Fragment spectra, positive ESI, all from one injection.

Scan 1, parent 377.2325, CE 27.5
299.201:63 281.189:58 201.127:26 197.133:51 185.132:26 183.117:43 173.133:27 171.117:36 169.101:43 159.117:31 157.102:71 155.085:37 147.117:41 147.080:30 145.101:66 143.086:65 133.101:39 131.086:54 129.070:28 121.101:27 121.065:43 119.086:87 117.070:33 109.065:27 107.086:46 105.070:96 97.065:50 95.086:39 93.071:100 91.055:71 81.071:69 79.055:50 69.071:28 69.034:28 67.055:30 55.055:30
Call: Level 3: related to the [M+H]+ ion of 5-[5-(acetyloxymethyl)-1,2,4a-trimethyl-7-oxo-3,4,8,8a-tetrahydro-2H-naphthalen-1-yl]-3-methylpentanoic acid, CC(=O)OCC1=CC(=O)CC2C1(C)CCC(C)C2(C)CCC(C)CC(=O)O, with -H2 (-2.0157 Da). (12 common, 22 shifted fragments) Formula C22H32O5, [M+H]+. The scaffold is a hypothesis. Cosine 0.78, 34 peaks.
Assigned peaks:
  55.055 C4H7+
  67.055 C5H7+
  69.071 C5H9+
  79.055 C6H7+
  81.071 C6H9+
  91.055 C7H7+
  93.071 C7H9+
  95.086 C7H11+
  97.065 C6H9O+
  105.070 C8H9+
  107.086 C8H11+
  109.065 C7H9O+
  117.070 C9H9+
  119.086 C9H11+
  121.065 C8H9O+
  121.101 C9H13+
  129.070 C10H9+
  131.086 C10H11+
  133.101 C10H13+
  143.086 C11H11+
  145.101 C11H13+
  147.080 C10H11O+
  147.117 C11H15+
  155.085 C12H11+
  157.102 C12H13+
  159.117 C12H15+
  169.101 C13H13+
  171.117 C13H15+
  173.133 C13H17+
  183.117 C14H15+
  185.132 C14H17+
  197.133 C15H17+
  201.127 C14H17O+
  299.201 C20H27O2+ loss of C2H6O3

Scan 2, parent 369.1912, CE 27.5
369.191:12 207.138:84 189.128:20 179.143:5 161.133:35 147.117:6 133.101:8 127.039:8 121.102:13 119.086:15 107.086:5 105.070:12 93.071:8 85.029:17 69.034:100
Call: Composition C19H29O7+; not identified further.
Assigned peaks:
  69.034 C4H5O+
  85.029 C4H5O2+
  93.071 C7H9+
  105.070 C8H9+
  107.086 C8H11+
  119.086 C9H11+
  121.102 C9H13+
  127.039 C6H7O3+
  133.101 C10H13+
  147.117 C11H15+
  161.133 C12H17+
  179.143 C12H19O+
  189.128 C13H17O+
  207.138 C13H19O2+
  369.191 C19H29O7+ (precursor)

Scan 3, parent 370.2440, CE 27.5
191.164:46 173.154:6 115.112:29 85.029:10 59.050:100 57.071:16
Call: Ion C16H36NO8+, likely [M+NH4]+ of C16H32O8; structure open. Likely class: Organooxygen compounds.
Possible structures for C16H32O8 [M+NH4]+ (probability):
  CCCCOCC(C)OCC(C)OC1OC(CO)C(O)C(O)C1O (in silico) 0.17
  not listed 0.83
Assigned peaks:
  57.071 C4H9+
  59.050 C3H7O+
  85.029 C4H5O2+
  115.112 C7H15O+
  173.154 C10H21O2+
  191.164 C10H23O3+

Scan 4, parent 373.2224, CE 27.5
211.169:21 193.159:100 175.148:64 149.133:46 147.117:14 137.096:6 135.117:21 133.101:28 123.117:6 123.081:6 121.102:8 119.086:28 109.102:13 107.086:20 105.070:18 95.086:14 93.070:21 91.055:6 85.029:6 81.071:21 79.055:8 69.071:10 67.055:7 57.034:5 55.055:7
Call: Ion C19H33O7+, likely [M+H]+ of C19H32O7; structure open.
Assigned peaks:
  55.055 C4H7+
  57.034 C3H5O+
  67.055 C5H7+
  69.071 C5H9+
  79.055 C6H7+
  81.071 C6H9+
  85.029 C4H5O2+
  91.055 C7H7+
  93.070 C7H9+
  95.086 C7H11+
  105.070 C8H9+
  107.086 C8H11+
  109.102 C8H13+
  119.086 C9H11+
  121.102 C9H13+
  123.081 C8H11O+
  123.117 C9H15+
  133.101 C10H13+
  135.117 C10H15+
  137.096 C9H13O+
  147.117 C11H15+
  149.133 C11H17+
  175.148 C13H19+
  193.159 C13H21O+
  211.169 C13H23O2+

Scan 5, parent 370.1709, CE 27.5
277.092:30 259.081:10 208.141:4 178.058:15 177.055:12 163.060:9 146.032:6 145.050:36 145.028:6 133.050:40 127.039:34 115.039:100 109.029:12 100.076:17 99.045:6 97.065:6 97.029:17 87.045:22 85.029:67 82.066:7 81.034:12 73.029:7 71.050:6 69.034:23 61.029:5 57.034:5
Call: Ion C14H28NO10+, likely [M+NH4]+ of C14H24O10; structure open.
Assigned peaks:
  57.034 C3H5O+
  61.029 C2H5O2+
  69.034 C4H5O+
  71.050 C4H7O+
  73.029 C3H5O2+
  81.034 C5H5O+
  85.029 C4H5O2+
  87.045 C4H7O2+
  97.029 C5H5O2+
  97.065 C6H9O+
  99.045 C5H7O2+
  109.029 C6H5O2+
  115.039 C5H7O3+
  127.039 C6H7O3+
  133.050 C5H9O4+
  145.028 C9H5O2+
  145.050 C6H9O4+
  163.060 C6H11O5+
  177.055 C10H9O3+
  259.081 C11H15O7+
  277.092 C11H17O8+ loss of C3H11NO2

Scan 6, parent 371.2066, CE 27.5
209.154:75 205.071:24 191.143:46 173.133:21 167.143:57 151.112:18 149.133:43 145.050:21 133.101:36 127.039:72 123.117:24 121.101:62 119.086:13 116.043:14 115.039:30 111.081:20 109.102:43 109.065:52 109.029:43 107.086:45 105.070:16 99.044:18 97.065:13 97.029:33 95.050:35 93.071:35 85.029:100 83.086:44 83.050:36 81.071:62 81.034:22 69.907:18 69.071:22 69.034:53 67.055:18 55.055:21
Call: Composition C19H31O7+; not identified further.
Assigned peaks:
  55.055 C4H7+
  67.055 C5H7+
  69.034 C4H5O+
  69.071 C5H9+
  81.034 C5H5O+
  81.071 C6H9+
  83.050 C5H7O+
  83.086 C6H11+
  85.029 C4H5O2+
  93.071 C7H9+
  95.050 C6H7O+
  97.029 C5H5O2+
  97.065 C6H9O+
  99.044 C5H7O2+
  105.070 C8H9+
  107.086 C8H11+
  109.029 C6H5O2+
  109.065 C7H9O+
  109.102 C8H13+
  111.081 C7H11O+
  115.039 C5H7O3+
  119.086 C9H11+
  121.101 C9H13+
  123.117 C9H15+
  127.039 C6H7O3+
  133.101 C10H13+
  145.050 C6H9O4+
  149.133 C11H17+
  151.112 C10H15O+
  167.143 C11H19O+
  173.133 C13H17+
  191.143 C13H19O+
  205.071 C8H13O6+
  209.154 C13H21O2+

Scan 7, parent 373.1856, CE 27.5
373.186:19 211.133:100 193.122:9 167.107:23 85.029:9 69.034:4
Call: Level 3: related to the [M+H]+ ion of 2-methyl-3-[(2S,3R,4S,5S,6R)-3,4,5-trihydroxy-6-(hydroxymethyl)oxan-2-yl]oxypyran-4-one, Cc1occc(=O)c1OC1OC(CO)C(O)C(O)C1O, with +C6H12 (+84.0939 Da). (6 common, 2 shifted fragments) Likely C18H28O8, observed as [M+H]+. Treat the relationship as a lead only.
Assigned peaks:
  69.034 C4H5O+
  85.029 C4H5O2+
  193.122 C12H17O2+
  211.133 C12H19O3+
  373.186 C18H29O8+ (precursor)

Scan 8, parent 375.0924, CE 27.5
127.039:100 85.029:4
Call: Composition C15H19O11+; not identified further.
Assigned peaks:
  85.029 C4H5O2+
  127.039 C6H7O3+

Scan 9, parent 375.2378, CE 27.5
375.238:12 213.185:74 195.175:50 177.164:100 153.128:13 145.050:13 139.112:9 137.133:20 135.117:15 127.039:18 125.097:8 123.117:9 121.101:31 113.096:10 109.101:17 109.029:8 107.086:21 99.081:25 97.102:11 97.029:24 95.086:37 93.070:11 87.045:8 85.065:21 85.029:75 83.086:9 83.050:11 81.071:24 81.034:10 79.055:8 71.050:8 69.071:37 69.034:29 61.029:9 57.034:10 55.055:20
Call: Composition C19H35O7+; not identified further.
Assigned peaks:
  55.055 C4H7+
  57.034 C3H5O+
  61.029 C2H5O2+
  69.034 C4H5O+
  69.071 C5H9+
  71.050 C4H7O+
  79.055 C6H7+
  81.034 C5H5O+
  81.071 C6H9+
  83.050 C5H7O+
  83.086 C6H11+
  85.029 C4H5O2+
  85.065 C5H9O+
  87.045 C4H7O2+
  93.070 C7H9+
  95.086 C7H11+
  97.029 C5H5O2+
  97.102 C7H13+
  99.081 C6H11O+
  107.086 C8H11+
  109.029 C6H5O2+
  109.101 C8H13+
  113.096 C7H13O+
  121.101 C9H13+
  123.117 C9H15+
  125.097 C8H13O+
  127.039 C6H7O3+
  135.117 C10H15+
  137.133 C10H17+
  139.112 C9H15O+
  145.050 C6H9O4+
  153.128 C10H17O+
  177.164 C13H21+
  195.175 C13H23O+
  213.185 C13H25O2+
  375.238 C19H35O7+ (precursor)

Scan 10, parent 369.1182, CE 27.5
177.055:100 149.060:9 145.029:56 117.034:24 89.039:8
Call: Level 2: 4-Feruloylquinic acid | C17H20O9 | [M+H]+ | O=C(C=Cc1ccc(O)c(OC)c1)OC1C(O)CC(O)(C(=O)O)CC1O Ambiguous: 3-O-Feruloylquinic acid (COc1cc(C=CC(=O)OC2CC(O)(C(=O)O)CC(O)C2O)ccc1O) fits too.
Assigned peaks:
  89.039 C7H5+
  117.034 C8H5O+
  145.029 C9H5O2+
  149.060 C9H9O2+
  177.055 C10H9O3+

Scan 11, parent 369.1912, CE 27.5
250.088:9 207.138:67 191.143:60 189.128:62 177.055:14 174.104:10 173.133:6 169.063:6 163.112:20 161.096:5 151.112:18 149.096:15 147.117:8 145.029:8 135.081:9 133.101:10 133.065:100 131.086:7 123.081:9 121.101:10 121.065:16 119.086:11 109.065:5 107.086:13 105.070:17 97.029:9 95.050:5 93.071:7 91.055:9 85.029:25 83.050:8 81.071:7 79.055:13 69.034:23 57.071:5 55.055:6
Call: Composition C19H29O7+; not identified further.
Assigned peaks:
  55.055 C4H7+
  57.071 C4H9+
  69.034 C4H5O+
  79.055 C6H7+
  81.071 C6H9+
  83.050 C5H7O+
  85.029 C4H5O2+
  91.055 C7H7+
  93.071 C7H9+
  95.050 C6H7O+
  97.029 C5H5O2+
  105.070 C8H9+
  107.086 C8H11+
  109.065 C7H9O+
  119.086 C9H11+
  121.065 C8H9O+
  121.101 C9H13+
  123.081 C8H11O+
  131.086 C10H11+
  133.065 C9H9O+
  133.101 C10H13+
  135.081 C9H11O+
  145.029 C9H5O2+
  147.117 C11H15+
  149.096 C10H13O+
  151.112 C10H15O+
  161.096 C11H13O+
  163.112 C11H15O+
  173.133 C13H17+
  174.104 C12H14O+•
  177.055 C10H9O3+
  189.128 C13H17O+
  191.143 C13H19O+
  207.138 C13H19O2+

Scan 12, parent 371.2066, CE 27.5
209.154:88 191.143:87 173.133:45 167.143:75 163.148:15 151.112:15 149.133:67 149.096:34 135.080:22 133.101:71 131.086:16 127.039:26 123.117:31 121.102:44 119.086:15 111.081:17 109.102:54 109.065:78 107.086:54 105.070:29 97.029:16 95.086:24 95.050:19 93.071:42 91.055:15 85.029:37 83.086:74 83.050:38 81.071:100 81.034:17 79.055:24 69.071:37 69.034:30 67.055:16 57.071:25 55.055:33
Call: Composition C19H31O7+; not identified further.
Assigned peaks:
  55.055 C4H7+
  57.071 C4H9+
  67.055 C5H7+
  69.034 C4H5O+
  69.071 C5H9+
  79.055 C6H7+
  81.034 C5H5O+
  81.071 C6H9+
  83.050 C5H7O+
  83.086 C6H11+
  85.029 C4H5O2+
  91.055 C7H7+
  93.071 C7H9+
  95.050 C6H7O+
  95.086 C7H11+
  97.029 C5H5O2+
  105.070 C8H9+
  107.086 C8H11+
  109.065 C7H9O+
  109.102 C8H13+
  111.081 C7H11O+
  119.086 C9H11+
  121.102 C9H13+
  123.117 C9H15+
  127.039 C6H7O3+
  131.086 C10H11+
  133.101 C10H13+
  135.080 C9H11O+
  149.096 C10H13O+
  149.133 C11H17+
  151.112 C10H15O+
  163.148 C12H19+
  167.143 C11H19O+
  173.133 C13H17+
  191.143 C13H19O+
  209.154 C13H21O2+

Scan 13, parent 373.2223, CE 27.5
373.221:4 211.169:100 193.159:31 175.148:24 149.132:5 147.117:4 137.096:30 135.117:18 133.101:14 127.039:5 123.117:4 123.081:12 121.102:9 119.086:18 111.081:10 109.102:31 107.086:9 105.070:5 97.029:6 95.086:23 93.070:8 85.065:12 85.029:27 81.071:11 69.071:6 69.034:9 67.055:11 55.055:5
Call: Ion C19H33O7+, likely [M+H]+ of C19H32O7; structure open. Likely class: Fatty Acyls.
Assigned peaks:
  55.055 C4H7+
  67.055 C5H7+
  69.034 C4H5O+
  69.071 C5H9+
  81.071 C6H9+
  85.029 C4H5O2+
  85.065 C5H9O+
  93.070 C7H9+
  95.086 C7H11+
  97.029 C5H5O2+
  105.070 C8H9+
  107.086 C8H11+
  109.102 C8H13+
  111.081 C7H11O+
  119.086 C9H11+
  121.102 C9H13+
  123.081 C8H11O+
  123.117 C9H15+
  127.039 C6H7O3+
  133.101 C10H13+
  135.117 C10H15+
  137.096 C9H13O+
  147.117 C11H15+
  149.132 C11H17+
  175.148 C13H19+
  193.159 C13H21O+
  211.169 C13H23O2+
  373.221 C19H33O7+ (precursor)

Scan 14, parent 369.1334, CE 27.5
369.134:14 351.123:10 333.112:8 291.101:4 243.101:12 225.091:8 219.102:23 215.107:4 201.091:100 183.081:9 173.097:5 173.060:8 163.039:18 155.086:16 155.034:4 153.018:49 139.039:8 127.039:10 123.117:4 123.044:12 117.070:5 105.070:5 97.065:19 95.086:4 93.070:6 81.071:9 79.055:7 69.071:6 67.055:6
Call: Composition C21H21O6+; not identified further.
Assigned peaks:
  67.055 C5H7+
  69.071 C5H9+
  79.055 C6H7+
  81.071 C6H9+
  93.070 C7H9+
  95.086 C7H11+
  97.065 C6H9O+
  105.070 C8H9+
  117.070 C9H9+
  123.044 C7H7O2+
  123.117 C9H15+
  127.039 C6H7O3+
  139.039 C7H7O3+
  153.018 C7H5O4+
  155.034 C7H7O4+
  155.086 C12H11+
  163.039 C9H7O3+
  173.060 C11H9O2+
  173.097 C12H13O+
  183.081 C13H11O+
  201.091 C13H13O2+
  215.107 C14H15O2+
  219.102 C13H15O3+
  225.091 C15H13O2+
  243.101 C15H15O3+
  333.112 C21H17O4+ loss of 2 H2O
  351.123 C21H19O5+ loss of H2O
  369.134 C21H21O6+ (precursor)

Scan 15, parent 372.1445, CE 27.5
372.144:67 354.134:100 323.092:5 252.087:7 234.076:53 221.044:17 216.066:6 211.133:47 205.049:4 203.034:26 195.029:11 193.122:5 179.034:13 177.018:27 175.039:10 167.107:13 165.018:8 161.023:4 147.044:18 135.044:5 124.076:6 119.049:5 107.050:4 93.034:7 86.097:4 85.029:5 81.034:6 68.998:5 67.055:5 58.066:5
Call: Ion C20H22NO6+, likely [M+H]+ of C20H21NO6; structure open.
Assigned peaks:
  58.066 C3H8N+
  67.055 C5H7+
  68.998 C3HO2+
  81.034 C5H5O+
  85.029 C4H5O2+
  86.097 C5H12N+
  93.034 C6H5O+
  107.050 C7H7O+
  119.049 C8H7O+
  124.076 C7H10NO+
  135.044 C8H7O2+
  147.044 C9H7O2+
  161.023 C9H5O3+
  165.018 C8H5O4+
  167.107 C10H15O2+
  175.039 C10H7O3+
  177.018 C9H5O4+
  179.034 C9H7O4+
  193.122 C12H17O2+
  195.029 C9H7O5+
  203.034 C11H7O4+
  205.049 C11H9O4+
  216.066 C12H10NO3+
  221.044 C11H9O5+
  234.076 C12H12NO4+
  252.087 C12H14NO5+
  323.092 C19H15O5+ loss of CH7NO
  354.134 C20H20NO5+ loss of H2O
  372.144 C20H22NO6+ (precursor)

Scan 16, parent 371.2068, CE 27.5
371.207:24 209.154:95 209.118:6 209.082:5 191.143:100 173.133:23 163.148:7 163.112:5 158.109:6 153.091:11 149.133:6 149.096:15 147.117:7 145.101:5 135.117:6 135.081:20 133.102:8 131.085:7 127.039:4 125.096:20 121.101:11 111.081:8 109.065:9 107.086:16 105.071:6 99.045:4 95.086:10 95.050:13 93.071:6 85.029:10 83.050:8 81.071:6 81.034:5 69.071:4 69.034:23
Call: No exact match. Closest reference: icariside B5, CC1=CC(=O)CC(C)(C)C1(O)CCC(C)OC1OC(CO)C(O)C(O)C1O ([M+H]+ 389.2170), shifted by -18.0106 (-H2O). (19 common, 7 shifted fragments) That gives C19H31O7+. Suggests water lost: an anhydro form, or an in-source dehydration ion of the same compound. The scaffold is a hypothesis. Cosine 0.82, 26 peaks.
Assigned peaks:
  69.034 C4H5O+
  69.071 C5H9+
  81.071 C6H9+
  83.050 C5H7O+
  85.029 C4H5O2+
  93.071 C7H9+
  95.086 C7H11+
  105.071 C8H9+
  107.086 C8H11+
  109.065 C7H9O+
  111.081 C7H11O+
  121.101 C9H13+
  125.096 C8H13O+
  127.039 C6H7O3+
  131.085 C10H11+
  133.102 C10H13+
  135.081 C9H11O+
  147.117 C11H15+
  149.096 C10H13O+
  149.133 C11H17+
  153.091 C9H13O2+
  163.148 C12H19+
  173.133 C13H17+
  191.143 C13H19O+
  209.154 C13H21O2+
  371.207 C19H31O7+ (precursor)

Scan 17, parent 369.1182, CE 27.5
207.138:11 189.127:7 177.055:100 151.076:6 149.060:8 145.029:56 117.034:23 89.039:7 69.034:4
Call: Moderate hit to 4-Feruloylquinic acid, COc1cc(C=CC(=O)OC2C(O)CC(O)(C(=O)O)CC2O)ccc1O; C17H20O9 as [M+H]+. The formula is firmer than the structure. The spectrum does not separate it from 3-O-Feruloylquinic acid (COc1cc(C=CC(=O)OC2CC(O)(C(=O)O)CC(O)C2O)ccc1O). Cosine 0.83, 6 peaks.
Assigned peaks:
  89.039 C7H5+
  117.034 C8H5O+
  145.029 C9H5O2+
  149.060 C9H9O2+
  177.055 C10H9O3+

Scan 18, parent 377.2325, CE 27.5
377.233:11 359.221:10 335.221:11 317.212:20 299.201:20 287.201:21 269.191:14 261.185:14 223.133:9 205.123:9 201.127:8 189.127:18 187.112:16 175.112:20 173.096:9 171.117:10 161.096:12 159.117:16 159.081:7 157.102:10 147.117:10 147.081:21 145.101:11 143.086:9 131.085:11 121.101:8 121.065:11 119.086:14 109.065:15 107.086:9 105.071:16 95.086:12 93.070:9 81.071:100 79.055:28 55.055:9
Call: Composition C22H33O5+; not identified further.
Assigned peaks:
  55.055 C4H7+
  79.055 C6H7+
  81.071 C6H9+
  93.070 C7H9+
  95.086 C7H11+
  105.071 C8H9+
  107.086 C8H11+
  109.065 C7H9O+
  119.086 C9H11+
  121.065 C8H9O+
  121.101 C9H13+
  131.085 C10H11+
  143.086 C11H11+
  145.101 C11H13+
  147.081 C10H11O+
  147.117 C11H15+
  157.102 C12H13+
  159.081 C11H11O+
  159.117 C12H15+
  161.096 C11H13O+
  171.117 C13H15+
  173.096 C12H13O+
  175.112 C12H15O+
  187.112 C13H15O+
  189.127 C13H17O+
  201.127 C14H17O+
  205.123 C13H17O2+
  223.133 C13H19O3+
  261.185 C17H25O2+
  269.191 C19H25O+
  287.201 C19H27O2+ loss of C3H6O3
  299.201 C20H27O2+ loss of C2H6O3
  317.212 C20H29O3+ loss of C2H4O2
  335.221 C20H31O4+ loss of C2H2O
  359.221 C22H31O4+ loss of H2O
  377.233 C22H33O5+ (precursor)

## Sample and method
Study organism: Biancaea decapetala
MS platform: Q Exactive
Study: Reference metabolome of Biancaea decapetala, several tissues, redundant spectra removed
